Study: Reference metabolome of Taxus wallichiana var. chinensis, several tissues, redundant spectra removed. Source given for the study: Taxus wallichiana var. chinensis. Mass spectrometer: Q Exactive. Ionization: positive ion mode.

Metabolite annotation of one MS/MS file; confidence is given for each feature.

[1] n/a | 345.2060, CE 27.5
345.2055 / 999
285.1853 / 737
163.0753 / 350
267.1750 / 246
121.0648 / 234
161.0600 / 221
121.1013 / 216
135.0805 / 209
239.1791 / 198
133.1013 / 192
Ion formula C21H29O4+; adduct and structure open.
Peak formulas, by exact mass: 345.2055 C21H29O4+ (precursor); 285.1853 C19H25O2+ loss of C2H4O2; 267.1750 C19H23O+ loss of C2H6O3; 239.1791 C18H23+; 163.0753 C10H11O2+; 161.0600 C10H9O2+; 135.0805 C9H11O+; 133.1013 C10H13+; 121.1013 C9H13+; 121.0648 C8H9O+

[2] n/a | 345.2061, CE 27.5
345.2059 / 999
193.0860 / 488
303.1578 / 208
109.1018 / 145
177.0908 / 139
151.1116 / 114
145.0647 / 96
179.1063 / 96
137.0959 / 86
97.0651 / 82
Likely formula C21H28O4 ([M+H]+, ion C21H29O4+). Likely class: Prenol lipids.
Peak formulas, by exact mass: 345.2059 C21H29O4+ (precursor); 193.0860 C11H13O3+; 179.1063 C11H15O2+; 177.0908 C11H13O2+; 151.1116 C10H15O+; 145.0647 C10H9O+; 137.0959 C9H13O+; 109.1018 C8H13+; 97.0651 C6H9O+
Structure candidates for C21H28O4 [M+H]+, most likely first: COc1c(C(C)C)cc2c(c1O)C1(C)CCC(=O)C(C)(C)C1CC2=O, p=0.18; not listed, p=0.82

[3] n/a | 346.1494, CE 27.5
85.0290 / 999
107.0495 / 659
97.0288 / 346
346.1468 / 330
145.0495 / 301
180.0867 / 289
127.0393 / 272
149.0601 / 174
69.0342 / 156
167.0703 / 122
Ion formula C15H24NO8+; adduct and structure open. Likely class: Organooxygen compounds.
Peak formulas, by exact mass: 346.1468 C15H24NO8+ (precursor); 180.0867 C6H14NO5+; 167.0703 C9H11O3+; 149.0601 C9H9O2+; 145.0495 C6H9O4+; 127.0393 C6H7O3+; 107.0495 C7H7O+; 97.0288 C5H5O2+; 85.0290 C4H5O2+; 69.0342 C4H5O+

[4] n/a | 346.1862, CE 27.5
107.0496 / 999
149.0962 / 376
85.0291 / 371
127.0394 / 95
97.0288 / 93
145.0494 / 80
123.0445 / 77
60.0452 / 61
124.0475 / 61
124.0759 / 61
Ion formula C16H28NO7+; adduct and structure open. Likely class: Fatty Acyls.
Peak formulas, by exact mass: 149.0962 C10H13O+; 145.0494 C6H9O4+; 127.0394 C6H7O3+; 123.0445 C7H7O2+; 107.0496 C7H7O+; 97.0288 C5H5O2+; 85.0291 C4H5O2+

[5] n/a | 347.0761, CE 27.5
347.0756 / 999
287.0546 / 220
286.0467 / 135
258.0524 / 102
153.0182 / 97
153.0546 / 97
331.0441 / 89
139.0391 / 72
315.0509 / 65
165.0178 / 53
[M+H]+, C17H14O8, COc1cc(-c2oc3cc(O)cc(O)c3c(=O)c2O)cc(OC)c1O, Syringetin [level 2]. (Phenylpropanoids and polyketides > Flavonoids).
Peak formulas, by exact mass: 347.0756 C17H15O8+ (precursor); 331.0441 C16H11O8+ loss of CH4; 315.0509 C16H11O7+ loss of CH4O; 287.0546 C15H11O6+ loss of C2H4O2; 286.0467 C15H10O6+•; 258.0524 C14H10O5+•; 165.0178 C8H5O4+; 153.0546 C8H9O3+ (piece *c1cc(OC)c(O)c(OC)c1); 153.0182 C7H5O4+; 139.0391 C7H7O3+

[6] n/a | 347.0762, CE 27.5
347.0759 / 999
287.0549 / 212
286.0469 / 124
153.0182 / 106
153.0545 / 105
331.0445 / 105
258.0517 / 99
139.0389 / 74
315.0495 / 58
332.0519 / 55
Putatively Syringetin (C17H14O8, [M+H]+): COc1cc(-c2oc3cc(O)cc(O)c3c(=O)c2O)cc(OC)c1O. Compound class: Flavonoids.
Peak formulas, by exact mass: 347.0759 C17H15O8+ (precursor); 331.0445 C16H11O8+ loss of CH4; 315.0495 C16H11O7+ loss of CH4O; 287.0549 C15H11O6+ loss of C2H4O2; 286.0469 C15H10O6+•; 258.0517 C14H10O5+•; 153.0545 C8H9O3+ (piece *c1cc(OC)c(O)c(OC)c1); 153.0182 C7H5O4+; 139.0389 C7H7O3+

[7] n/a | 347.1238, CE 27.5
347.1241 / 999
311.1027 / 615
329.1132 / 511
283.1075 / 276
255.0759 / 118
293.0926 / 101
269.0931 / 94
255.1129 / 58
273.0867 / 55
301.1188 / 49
Likely formula C17H18N2O6 ([M+H]+, ion C17H19N2O6+).
Peak formulas, by exact mass: 347.1241 C17H19N2O6+ (precursor); 329.1132 C17H17N2O5+ loss of H2O; 311.1027 C17H15N2O4+ loss of 2 H2O; 301.1188 C16H17N2O4+ loss of CH2O2; 293.0926 C17H13N2O3+ loss of 3 H2O; 283.1075 C16H15N2O3+ loss of CH2O2 + H2O; 273.0867 C14H13N2O4+ loss of C3H6O2; 269.0931 C15H13N2O3+ loss of C2H6O3; 255.1129 C15H15N2O2+ loss of C2H4O4; 255.0759 C14H11N2O3+ loss of C3H8O3
Structure candidates for C17H18N2O6 [M+H]+, most likely first: O=Cc1cc(CCC(=O)O)c(Cc2[nH]c(C=O)cc2CCC(=O)O)[nH]1, p=0.21; not listed, p=0.79

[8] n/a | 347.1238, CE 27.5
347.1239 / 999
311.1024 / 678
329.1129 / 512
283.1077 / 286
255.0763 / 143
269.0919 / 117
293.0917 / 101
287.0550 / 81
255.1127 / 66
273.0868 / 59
Likely formula C17H18N2O6 ([M+H]+, ion C17H19N2O6+).
Peak formulas, by exact mass: 347.1239 C17H19N2O6+ (precursor); 329.1129 C17H17N2O5+ loss of H2O; 311.1024 C17H15N2O4+ loss of 2 H2O; 293.0917 C17H13N2O3+ loss of 3 H2O; 287.0550 C15H11O6+ loss of C2H8N2; 283.1077 C16H15N2O3+ loss of CH2O2 + H2O; 273.0868 C14H13N2O4+ loss of C3H6O2; 269.0919 C15H13N2O3+ loss of C2H6O3; 255.1127 C15H15N2O2+ loss of C2H4O4; 255.0763 C14H11N2O3+ loss of C3H8O3
Structure candidates for C17H18N2O6 [M+H]+, most likely first: O=Cc1cc(CCC(=O)O)c(Cc2[nH]c(C=O)cc2CCC(=O)O)[nH]1, p=0.20; not listed, p=0.80

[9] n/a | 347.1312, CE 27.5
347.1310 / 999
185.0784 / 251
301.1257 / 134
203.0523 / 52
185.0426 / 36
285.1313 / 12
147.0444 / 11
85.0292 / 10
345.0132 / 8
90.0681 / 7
Likely formula C13H24O9 ([M+Na]+, ion C13H24NaO9+).
Peak formulas, by exact mass: 347.1310 C13H24NaO9+ (precursor); 301.1257 C12H22NaO7+ loss of CH2O2; 285.1313 C12H22NaO6+ loss of CH2O3; 203.0523 C6H12NaO6+; 185.0784 C7H14NaO4+; 185.0426 C6H10NaO5+; 147.0444 C9H7O2+
Structure candidates for C13H24O9 [M+Na]+, most likely first: O=C(O)C(O)CCCCCOC1OC(CO)C(O)C(O)C1O (in silico), p=0.11; not listed, p=0.89

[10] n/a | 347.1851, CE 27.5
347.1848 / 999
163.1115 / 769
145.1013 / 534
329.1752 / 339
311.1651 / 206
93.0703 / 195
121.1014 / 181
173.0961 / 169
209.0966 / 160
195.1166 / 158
Ion formula C20H27O5+; adduct and structure open.
Peak formulas, by exact mass: 347.1848 C20H27O5+ (precursor); 329.1752 C20H25O4+ loss of H2O; 311.1651 C20H23O3+ loss of 2 H2O; 195.1166 C15H15+; 173.0961 C12H13O+; 163.1115 C11H15O+; 145.1013 C11H13+; 121.1014 C9H13+; 93.0703 C7H9+

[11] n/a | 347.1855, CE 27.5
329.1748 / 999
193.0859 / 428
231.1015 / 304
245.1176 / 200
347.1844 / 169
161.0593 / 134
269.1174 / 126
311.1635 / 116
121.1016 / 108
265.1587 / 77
Ion formula C20H27O5+; adduct and structure open.
Peak formulas, by exact mass: 347.1844 C20H27O5+ (precursor); 329.1748 C20H25O4+ loss of H2O; 311.1635 C20H23O3+ loss of 2 H2O; 269.1174 C17H17O3+ loss of C3H10O2; 265.1587 C19H21O+ loss of CH6O4; 245.1176 C15H17O3+; 231.1015 C14H15O3+; 193.0859 C11H13O3+; 161.0593 C10H9O2+; 121.1016 C9H13+

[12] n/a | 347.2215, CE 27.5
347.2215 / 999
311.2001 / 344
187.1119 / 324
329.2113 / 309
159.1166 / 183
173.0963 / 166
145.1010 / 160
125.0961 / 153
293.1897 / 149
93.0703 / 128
Ion formula C21H31O4+; adduct and structure open.
Peak formulas, by exact mass: 347.2215 C21H31O4+ (precursor); 329.2113 C21H29O3+ loss of H2O; 311.2001 C21H27O2+ loss of 2 H2O; 293.1897 C21H25O+ loss of 3 H2O; 187.1119 C13H15O+; 173.0963 C12H13O+; 159.1166 C12H15+; 145.1010 C11H13+; 125.0961 C8H13O+; 93.0703 C7H9+
Structure candidates for C21H30O4 [M+H]+, most likely first: CC(=O)C1CCC2C3=CC(=O)C4CC(O)C(O)CC4(C)C3CCC12C, p=0.15; CC(=O)C1CCC2C3CC(O)C4=CC(=O)CC(O)C4(C)C3CCC12C, p=0.07; CC(=O)C1CCC2C3C(=O)C=C4CC(O)CCC4(C)C3C(O)CC12C, p=0.05; not listed, p=0.73

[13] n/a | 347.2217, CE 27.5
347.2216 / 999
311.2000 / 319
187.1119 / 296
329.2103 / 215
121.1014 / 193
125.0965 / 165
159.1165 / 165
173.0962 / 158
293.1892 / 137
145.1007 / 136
Ion formula C21H31O4+; adduct and structure open.
Peak formulas, by exact mass: 347.2216 C21H31O4+ (precursor); 311.2000 C21H27O2+ loss of 2 H2O; 187.1119 C13H15O+; 173.0962 C12H13O+; 159.1165 C12H15+; 145.1007 C11H13+; 125.0965 C8H13O+; 121.1014 C9H13+
Structure candidates for C21H30O4 [M+H]+, most likely first: CC(=O)C1CCC2C3=CC(=O)C4CC(O)C(O)CC4(C)C3CCC12C, p=0.15; CC(=O)C1CCC2C3CC(O)C4=CC(=O)CC(O)C4(C)C3CCC12C, p=0.07; CC(=O)C1CCC2C3C(=O)C=C4CC(O)CCC4(C)C3C(O)CC12C, p=0.05; not listed, p=0.73

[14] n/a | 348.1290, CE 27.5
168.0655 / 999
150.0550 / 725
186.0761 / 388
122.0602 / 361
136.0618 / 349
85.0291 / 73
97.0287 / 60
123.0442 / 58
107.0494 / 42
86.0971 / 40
Likely formula C14H21NO9 ([M+H]+, ion C14H22NO9+).
Peak formulas, by exact mass: 186.0761 C8H12NO4+; 168.0655 C8H10NO3+; 150.0550 C8H8NO2+; 123.0442 C7H7O2+; 122.0602 C7H8NO+; 107.0494 C7H7O+; 97.0287 C5H5O2+; 86.0971 C5H12N+; 85.0291 C4H5O2+

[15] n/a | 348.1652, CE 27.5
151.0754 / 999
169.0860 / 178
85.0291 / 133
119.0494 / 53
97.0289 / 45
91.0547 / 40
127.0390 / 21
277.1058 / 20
C15H22O8, [M+NH4]+: Homovanillyl alcohol 4-O-glucoside or an isomer (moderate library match). COc1cc(CCO)ccc1OC1OC(CO)C(O)C(O)C1O. (Organic oxygen compounds > Organooxygen compounds).
Peak formulas, by exact mass: 169.0860 C9H13O3+; 151.0754 C9H11O2+; 119.0494 C8H7O+; 91.0547 C7H7+; 85.0291 C4H5O2+

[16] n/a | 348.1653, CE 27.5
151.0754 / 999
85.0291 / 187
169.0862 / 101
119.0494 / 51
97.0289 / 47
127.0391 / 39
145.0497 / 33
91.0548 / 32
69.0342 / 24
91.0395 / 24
C15H22O8, [M+NH4]+: Homovanillyl alcohol 4-O-glucoside or an isomer (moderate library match). c1c(CCO)ccc(OC2OC(CO)C(O)C(O)C2O)c1OC. Belongs to Organic oxygen compounds / Organooxygen compounds.
Peak formulas, by exact mass: 169.0862 C9H13O3+; 151.0754 C9H11O2+; 145.0497 C6H9O4+; 119.0494 C8H7O+; 91.0548 C7H7+; 91.0395 C3H7O3+; 85.0291 C4H5O2+

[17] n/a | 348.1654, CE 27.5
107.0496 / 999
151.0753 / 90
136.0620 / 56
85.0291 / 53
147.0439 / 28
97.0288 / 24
Likely formula C15H22O8 ([M+NH4]+, ion C15H26NO8+).
Peak formulas, by exact mass: 151.0753 C9H11O2+; 107.0496 C7H7O+; 85.0291 C4H5O2+

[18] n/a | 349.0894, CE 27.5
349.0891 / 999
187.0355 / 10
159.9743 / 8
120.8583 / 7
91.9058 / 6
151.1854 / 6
Unassigned.

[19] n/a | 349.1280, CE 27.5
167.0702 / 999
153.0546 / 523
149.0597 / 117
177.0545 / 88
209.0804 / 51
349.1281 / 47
Ion formula C18H21O7+; adduct and structure open. Likely class: Flavonoids.
Peak formulas, by exact mass: 349.1281 C18H21O7+ (precursor); 209.0804 C11H13O4+; 177.0545 C10H9O3+; 167.0702 C9H11O3+; 153.0546 C8H9O3+; 149.0597 C9H9O2+

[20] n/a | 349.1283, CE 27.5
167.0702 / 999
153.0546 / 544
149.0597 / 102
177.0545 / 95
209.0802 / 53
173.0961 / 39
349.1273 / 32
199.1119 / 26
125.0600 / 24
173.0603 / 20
Ion formula C18H21O7+; adduct and structure open. Likely class: Flavonoids.
Peak formulas, by exact mass: 349.1273 C18H21O7+ (precursor); 209.0802 C11H13O4+; 177.0545 C10H9O3+; 167.0702 C9H11O3+; 153.0546 C8H9O3+; 149.0597 C9H9O2+
